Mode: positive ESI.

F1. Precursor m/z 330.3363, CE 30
57.0708|9.14 [C4H9+] 70.0659|20.76 71.0863|5.25 [C5H11+] 84.9601|2.54 88.0763|24.11 98.9847|14.45 102.0917|7.43 106.0864|9.03 108.1411|1.13 116.9361|1.33 118.9016|1.19 165.0402|1.52 165.0878|2.44 260.3099|1.37 312.3274|9.11 [C20H42NO+] 330.3366|100.00 [precursor]
Annotation: Ion formula C20H44NO2+; adduct and structure open. Observed at 6.5 min.

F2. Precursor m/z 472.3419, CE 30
57.0344|5.76 60.0816|32.30 67.0551|31.96 69.0705|4.10 79.0549|39.40 [C6H7+] 81.0707|23.91 [C6H9+] 85.0291|100.00 [C4H5O2+] 91.0548|38.45 [C7H7+] 93.0705|29.37 [C7H9+] 95.0861|17.53 [C7H11+] 105.0705|15.73 107.0861|10.53 [C8H11+] 117.0704|5.07 [C9H9+] 119.0857|10.71 121.1015|5.21 131.0855|4.97 [C10H11+] 144.1018|6.12 [C7H14NO2+] 472.3427|29.54 [precursor]
Annotation: Level 3: C29H46NO4 | [M]+ | CAR 22:6 or isomer. Double-bond position and branching are not determined. Compound class: acylcarnitine. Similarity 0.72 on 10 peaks. Observed at 6.7 min.

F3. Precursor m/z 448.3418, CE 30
55.0552|4.73 [C4H7+] 57.0344|5.18 [C3H5O+] 60.0817|20.84 [C3H10N+] 67.0550|11.98 [C5H7+] 69.0706|7.07 [C5H9+] 79.0550|14.23 [C6H7+] 81.0706|15.11 [C6H9+] 85.0291|100.00 [C4H5O2+] 91.0547|7.75 [C7H7+] 93.0706|13.92 [C7H9+] 95.0862|11.65 [C7H11+] 105.0705|5.46 [C8H9+] 107.0859|6.43 [C8H11+] 119.0860|5.46 [C9H11+] 121.1013|5.00 [C9H13+] 133.1011|3.73 [C10H13+] 144.1022|3.63 [C7H14NO2+] 448.3427|25.15 [precursor]
Annotation: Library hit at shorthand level: CAR 20:4 | C27H45NO4 | [M+H]+. Belongs to acylcarnitine. Observed at 6.7 min.

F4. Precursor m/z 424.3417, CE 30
55.0550|6.38 [C4H7+] 57.0342|2.58 60.0817|14.09 [C3H10N+] 69.0707|9.06 [C5H9+] 85.0291|100.00 [C4H5O2+] 95.0860|3.75 109.1017|2.80 144.1024|3.15 165.1008|2.48 424.3427|16.19 [precursor]
Annotation: Ion formula C25H46NO4+; adduct and structure open. Likely class: Fatty Acyls. Observed at 6.7 min.

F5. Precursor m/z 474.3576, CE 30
55.0551|3.19 57.0342|2.70 60.0816|20.46 [C3H10N+] 67.0551|25.51 [C5H7+] 69.0707|2.41 79.0549|17.13 [C6H7+] 81.0706|18.54 [C6H9+] 85.0291|100.00 [C4H5O2+] 91.0548|12.45 [C7H7+] 93.0705|20.28 [C7H9+] 95.0862|14.00 [C7H11+] 105.0702|11.13 [C8H9+] 107.0860|10.72 [C8H11+] 119.0857|7.33 [C9H11+] 121.1015|6.75 [C9H13+] 133.1010|2.88 144.1024|3.38 474.3569|19.08 [precursor]
Annotation: Ion formula C29H48NO4+; adduct and structure open. Likely class: Fatty Acyls. Observed at 6.9 min.

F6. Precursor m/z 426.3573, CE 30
57.0344|3.04 60.0817|10.77 [C3H10N+] 69.0707|2.37 85.0291|100.00 [C4H5O2+] 144.1020|2.52 426.3580|14.79 [precursor]
Annotation: Ion formula C25H48NO4+; adduct and structure open. Likely class: Fatty Acyls. Observed at 7.3 min.

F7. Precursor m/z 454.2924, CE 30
57.0707|31.03 [C4H9+] 62.0608|20.96 [C2H8NO+] 67.0488|10.71 71.0863|20.87 [C5H11+] 95.0861|15.42 [C7H11+] 165.0793|26.59 [C9H11NO2+•] 165.1267|16.28 273.2771|15.65 313.2744|100.00 [C19H37O3+] 346.0618|16.00 387.9695|16.64
Annotation: lysophosphatidylethanolamine; LPE 16:0; C21H44NO7P; [M+H]+. Branching and the place of the chain on the backbone are not determined. Observed at 7.8 min.

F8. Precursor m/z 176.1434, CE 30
120.0811|100.00 [C8H10N+] 121.0848|2.16 149.0239|16.36 165.0494|2.04 165.0735|3.78 176.1438|14.09 [precursor]
Annotation: Ion formula C12H18N+; adduct and structure open. Observed at 7.8 min.

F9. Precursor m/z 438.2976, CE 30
55.0551|5.55 58.0662|3.67 67.0551|4.22 69.0708|6.79 70.0660|3.43 83.0864|7.45 [C6H11+] 84.0814|42.21 [C5H10N+] 95.0867|3.37 [C7H11+] 98.9846|6.44 [H4O4P+] 155.0105|4.67 [C3H8O5P+] 165.0615|4.57 266.2841|100.00 [C18H36N+] 266.3127|3.57 269.7424|3.36 284.2949|53.61 [C18H38NO+] 420.2886|20.14 [C21H43NO5P+] 431.9989|4.31 438.2992|26.54 [precursor]
Annotation: Level 3: C21H44NO6P | [M+H]+ | LPE O-16:1 or isomer. Double-bond position and branching are not determined. (ether lysophosphatidylethanolamine). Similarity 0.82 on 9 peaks. Observed at 8.1 min.

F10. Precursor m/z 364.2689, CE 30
71.0863|19.14 [C5H11+] 73.0292|4.59 [C3H5O2+] 143.1067|100.00 [C8H15O2+]
Annotation: Ion C18H38NO6+, likely [M+NH4]+ of C18H34O6; structure open. Observed at 8.6 min.
Possible structures for C18H34O6 [M+NH4]+ (probability): 0.10 CCC(CC)C(=O)OCCOCCOCCOC(=O)C(CC)CC; 0.07 CCC(C)(C)C(=O)OCCOCCOCCOC(=O)C(C)(C)CC; 0.83 none of these

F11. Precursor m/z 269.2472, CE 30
57.0708|11.24 [C4H9+] 69.0706|86.04 [C5H9+] 81.0706|42.75 [C6H9+] 83.0864|12.46 [C6H11+] 95.0862|44.17 [C7H11+] 97.1016|10.16 [C7H13+] 107.0861|18.42 [C8H11+] 109.1019|100.00 [C8H13+] 121.1010|21.55 [C9H13+] 123.1172|50.44 [C9H15+] 137.1326|20.61 [C10H17+] 165.0455|20.46 172.9438|10.37 212.1525|10.45
Annotation: Ion formula C17H33O2+; adduct and structure open. Observed at 8.7 min.

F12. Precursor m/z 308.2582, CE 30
60.9495|13.76 67.0550|19.58 [C5H7+] 71.0862|31.96 [C5H11+] 81.0707|31.52 [C6H9+] 81.9241|17.55 93.0702|17.32 [C7H9+] 95.0861|27.22 [C7H11+] 107.0865|25.66 [C8H11+] 119.0850|15.47 165.0163|56.35 165.1275|43.70 [C11H17O+] 214.8564|16.67 291.2319|100.00 [C19H31O2+] 308.2590|37.74 [precursor]
Annotation: Ion formula C19H34NO2+; adduct and structure open. Observed at 9.3 min.

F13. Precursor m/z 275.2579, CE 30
52.9811|11.99 57.0708|100.00 [C4H9+] 71.0863|59.18 [C5H11+] 85.1017|21.34 [C6H13+] 89.0603|83.79 147.8381|15.44 163.8397|14.65 164.9963|16.02 165.0091|17.38
Annotation: Ion formula C16H35O3+; adduct and structure open. Observed at 9.7 min.
Possible structures for C16H34O3 [M+H]+ (probability): 0.22 2-(2-dodecoxyethoxy)ethanol, CCCCCCCCCCCCOCCOCCO; 0.03 2-[2-(9-methylundecoxy)ethoxy]ethanol, CCC(C)CCCCCCCCOCCOCCO; 0.75 none of these

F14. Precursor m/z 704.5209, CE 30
60.0817|8.64 [C3H10N+] 71.0738|2.55 86.0971|44.60 [C5H12N+] 87.1005|2.15 104.1075|3.21 125.0001|23.95 [C2H6O4P+] 184.0736|100.00 [C5H15NO4P+] 185.0773|4.51
Annotation: phosphatidylcholine; PC 30:1; C38H74NO8P; [M+H]+. Observed at 9.8 min.

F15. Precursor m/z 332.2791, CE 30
81.0707|32.25 [C6H9+] 93.0705|51.07 [C7H9+] 95.0857|24.71 [C7H11+] 97.0654|15.88 [C6H9O+] 97.1019|13.24 [C7H13+] 121.1014|72.56 [C9H13+] 139.1120|100.00 [C9H15O+] 164.8876|16.03 164.9875|23.40 203.1274|52.54 259.1895|28.66
Annotation: [M+NH4]+ of C18H34O4: Dibutyl sebacate, CCCCOC(=O)CCCCCCCCC(=O)OCCCC. Likely class: Fatty Acyls. Observed at 10.5 min.
Possible structures for C18H34O4 [M+NH4]+ (probability): 0.91 Dibutyl sebacate, CCCCOC(=O)CCCCCCCCC(=O)OCCCC; 0.09 none of these

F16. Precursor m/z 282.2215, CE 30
134.0966|42.11 [C9H12N+] 164.9797|5.10 211.1358|5.86 [C15H17N+•] 267.9620|2.61 282.2215|100.00 [precursor]
Annotation: Ion formula C20H28N+; adduct and structure open. Observed at 10.7 min.

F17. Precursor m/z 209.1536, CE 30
67.0551|53.81 [C5H7+] 72.9269|21.23 81.0707|100.00 [C6H9+] 95.0861|44.21 [C7H11+] 164.9829|35.45 165.0426|27.12
Annotation: Ion formula C13H21O2+; adduct and structure open. Observed at 10.9 min.
Possible structures for C13H20O2 [M+H]+ (probability): 0.12 Isobornyl acrylate, C=CC(=O)OC1CC2CCC1(C)C2(C)C; 0.88 none of these

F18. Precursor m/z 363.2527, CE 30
57.0708|100.00 [C4H9+] 126.9359|3.65 149.0234|71.19 [C8H5O3+] 164.9361|3.89 164.9858|7.02 176.9464|3.72
Annotation: Ion C22H35O4+, likely [M+H]+ of C22H34O4; structure open. Likely class: Benzene and substituted derivatives. Observed at 11.3 min.
Possible structures for C22H34O4 [M+H]+ (probability): 0.30 Diisoheptyl phthalate, CC(C)CCCCOC(=O)c1ccccc1C(=O)OCCCCC(C)C; 0.20 Diheptyl phthalate, CCCCCCCOC(=O)c1ccccc1C(=O)OCCCCCCC; 0.50 none of these

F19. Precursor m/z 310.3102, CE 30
55.0551|59.91 [C4H7+] 55.9926|31.76 57.0708|66.02 [C4H9+] 69.0707|84.23 [C5H9+] 71.0865|44.31 [C5H11+] 81.0707|52.98 [C6H9+] 83.0864|100.00 [C6H11+] 88.8784|34.35 95.0864|55.52 [C7H11+] 97.1017|99.80 [C7H13+] 134.9729|41.33 164.9890|62.45
Annotation: Ion formula C20H40NO+; adduct and structure open. Observed at 11.5 min.

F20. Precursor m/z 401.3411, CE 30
67.0549|19.29 [C5H7+] 69.0705|19.80 [C5H9+] 79.0549|19.19 [C6H7+] 81.0705|100.00 [C6H9+] 83.0864|12.31 [C6H11+] 93.0705|18.16 [C7H9+] 95.0860|76.46 [C7H11+] 107.0858|19.10 [C8H11+] 109.1017|24.44 [C8H13+] 135.1162|15.17 159.1168|15.33 [C12H15+] 164.9252|17.41 164.9731|26.61 173.1334|16.42 [C13H17+] 175.1121|22.49 [C12H15O+] 206.9771|13.90 338.8831|12.63 401.3412|79.74 [precursor]
Annotation: Ion formula C27H45O2+; adduct and structure open. Likely class: Steroids and steroid derivatives. Observed at 12.9 min.

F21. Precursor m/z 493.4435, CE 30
55.0551|23.73 [C4H7+] 57.0708|49.27 [C4H9+] 67.0550|39.77 [C5H7+] 69.0706|55.18 [C5H9+] 71.0863|33.76 [C5H11+] 79.0550|8.66 [C6H7+] 81.0705|71.39 [C6H9+] 83.0862|46.48 [C6H11+] 85.1018|20.25 [C6H13+] 93.0707|28.96 [C7H9+] 95.0861|100.00 [C7H11+] 97.1018|43.29 [C7H13+] 107.0863|27.00 [C8H11+] 109.1016|52.49 [C8H13+] 121.1015|23.82 [C9H13+] 123.1171|16.58 [C9H15+] 135.1171|23.62 [C10H15+] 493.4440|79.88 [precursor]
Annotation: Precursor ion composition C32H61OS+; no structure assigned. Observed at 13.0 min.

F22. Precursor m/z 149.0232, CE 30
65.0394|13.89 [C5H5+] 93.0342|2.76 [C6H5O+] 109.0112|33.50 121.0286|42.24 [C7H5O2+] 131.9746|2.02 149.0234|100.00 [precursor]
Annotation: Ion formula C8H5O3+; adduct and structure open. Possibly formed in the source. Observed at 13.7 min.

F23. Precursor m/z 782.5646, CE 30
57.0706|4.27 [C4H9+] 60.0816|5.24 [C3H10N+] 67.0552|8.36 [C5H7+] 81.0515|4.14 81.0708|16.77 [C6H9+] 86.0971|83.50 [C5H12N+] 90.9775|8.42 95.0863|5.50 [C7H11+] 125.0001|21.81 135.1172|6.11 [C10H15+] 146.9819|46.70 [C2H5NaO4P+] 164.9103|3.84 164.9933|6.82 [C2H7NaO5P+] 173.0835|3.88 184.0736|100.00 196.2096|4.29 616.2076|4.80 660.0027|5.78
Annotation: Ion formula C42H82NNaO8P+; adduct and structure open. Likely class: Glycerophospholipids. Observed at 15.5 min.

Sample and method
Sample origin: Homo sapiens
Instrument: Thermo Q Exactive Orbitrap
Treatment: normoxia (control)
Material: cultured cells
Time: 24 h
Method: positive mode, reversed phase
Strain: T24 bladder cancer cell line
Run details: sample source: T24 cells
Title: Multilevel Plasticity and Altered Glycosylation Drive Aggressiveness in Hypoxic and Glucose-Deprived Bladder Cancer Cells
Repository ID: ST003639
